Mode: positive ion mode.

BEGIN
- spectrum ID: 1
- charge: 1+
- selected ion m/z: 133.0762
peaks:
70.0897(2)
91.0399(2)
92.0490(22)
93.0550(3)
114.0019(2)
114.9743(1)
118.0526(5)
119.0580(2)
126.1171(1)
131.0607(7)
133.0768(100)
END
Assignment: Composition C8H9N2+; not identified further. tR 0.7 min.
Assigned peaks: 133.0768: C8H9N2+ precursor | 92.0490: C6H6N+ (C2H3N lost)

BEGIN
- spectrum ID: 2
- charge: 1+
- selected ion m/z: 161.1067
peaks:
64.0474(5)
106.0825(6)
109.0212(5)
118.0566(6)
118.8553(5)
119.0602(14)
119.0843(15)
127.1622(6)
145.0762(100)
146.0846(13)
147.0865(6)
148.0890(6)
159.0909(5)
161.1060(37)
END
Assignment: C10H13N2+; most likely C10H12N2 as [M+H]+. No structure assigned. tR 1.6 min.
Assigned peaks: 161.1060: C10H13N2+ precursor | 145.0762: C9H9N2+ (CH4 lost) | 119.0843: C9H11+ (CH2N2 lost) | 119.0602: C7H7N2+ (C3H6 lost)

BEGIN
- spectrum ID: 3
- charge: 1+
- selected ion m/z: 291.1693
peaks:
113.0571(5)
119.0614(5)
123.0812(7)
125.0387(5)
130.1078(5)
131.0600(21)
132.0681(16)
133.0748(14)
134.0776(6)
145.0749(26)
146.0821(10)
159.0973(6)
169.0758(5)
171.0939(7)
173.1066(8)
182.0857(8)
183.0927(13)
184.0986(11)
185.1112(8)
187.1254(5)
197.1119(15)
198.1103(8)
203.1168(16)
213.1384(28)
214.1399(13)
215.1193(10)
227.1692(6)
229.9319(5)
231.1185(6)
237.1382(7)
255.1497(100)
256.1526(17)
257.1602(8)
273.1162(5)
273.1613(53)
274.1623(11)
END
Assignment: C16H23N2O3+; most likely C16H22N2O3 as [M+H]+. No structure assigned. tR 2.7 min.
Assigned peaks: 273.1613: C16H21N2O2+ (H2O lost) | 255.1497: C16H19N2O+ (2 H2O lost) | 237.1382: C16H17N2+ (3 H2O lost) | 215.1193: C13H15N2O+ (C3H8O2 lost) | 213.1384: C14H17N2+ (C2H6O3 lost) | 203.1168: C12H15N2O+ (C4H8O2 lost) | 198.1103: C10H16NO3+ (C6H7N lost) | 184.0986: C9H14NO3+ | 173.1066: C11H13N2+ | 146.0821: C6H12NO3+ | 145.0749: C9H9N2+ | 133.0748: C8H9N2+ | 131.0600: C8H7N2+ | 123.0812: C8H11O+ | 119.0614: C7H7N2+

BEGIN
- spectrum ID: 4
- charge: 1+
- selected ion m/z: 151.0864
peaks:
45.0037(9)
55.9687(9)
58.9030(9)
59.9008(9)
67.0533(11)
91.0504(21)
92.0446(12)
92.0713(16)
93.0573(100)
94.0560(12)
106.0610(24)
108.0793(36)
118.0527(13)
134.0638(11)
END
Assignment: C8H11N2O+; most likely C8H10N2O as [M+H]+. No structure assigned. tR 2.7 min.
Assigned peaks: 108.0793: C7H10N+ (HNCO lost) | 67.0533: C5H7+ (C3H4N2O lost)
Candidates for C8H10N2O [M+H]+, with the chance of each: 0.39 3-Amino-4-methylbenzamide, Cc1ccc(C(N)=O)cc1N | 0.18 (4-methylphenyl)urea, Cc1ccc(NC(N)=O)cc1 | 0.05 3-ethenyl-2H-pyridine-1-carboxamide, C=CC1=CC=CN(C(N)=O)C1 | 0.38 something else

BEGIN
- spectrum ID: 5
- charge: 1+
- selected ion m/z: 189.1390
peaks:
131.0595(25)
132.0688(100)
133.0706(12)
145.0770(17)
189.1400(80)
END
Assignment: C12H17N2+; most likely C12H16N2 as [M+H]+. No structure assigned. tR 3.4 min.
Assigned peaks: 189.1400: C12H17N2+ precursor | 145.0770: C9H9N2+ (C3H8 lost) | 131.0595: C8H7N2+ (C4H10 lost)
Candidates for C12H16N2 [M+H]+, with the chance of each: 0.30 2-pentyl-1H-benzimidazole, CCCCCc1nc2ccccc2[nH]1 | 0.06 2-(3-methylbutyl)-1H-benzimidazole, CC(C)CCc1nc2ccccc2[nH]1 | 0.64 something else

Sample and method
MS platform: impact
Preparation in this study: Sea surface water extracted on C18 or carbon solid phase; aerosol collected as sea spray; injections of 5-20 uL; reversed-phase LC on Bruker maXis Impact QTOF.
Material: sea surface water
Method: injection 20 uL
Extract: carbon solid-phase filter
Title: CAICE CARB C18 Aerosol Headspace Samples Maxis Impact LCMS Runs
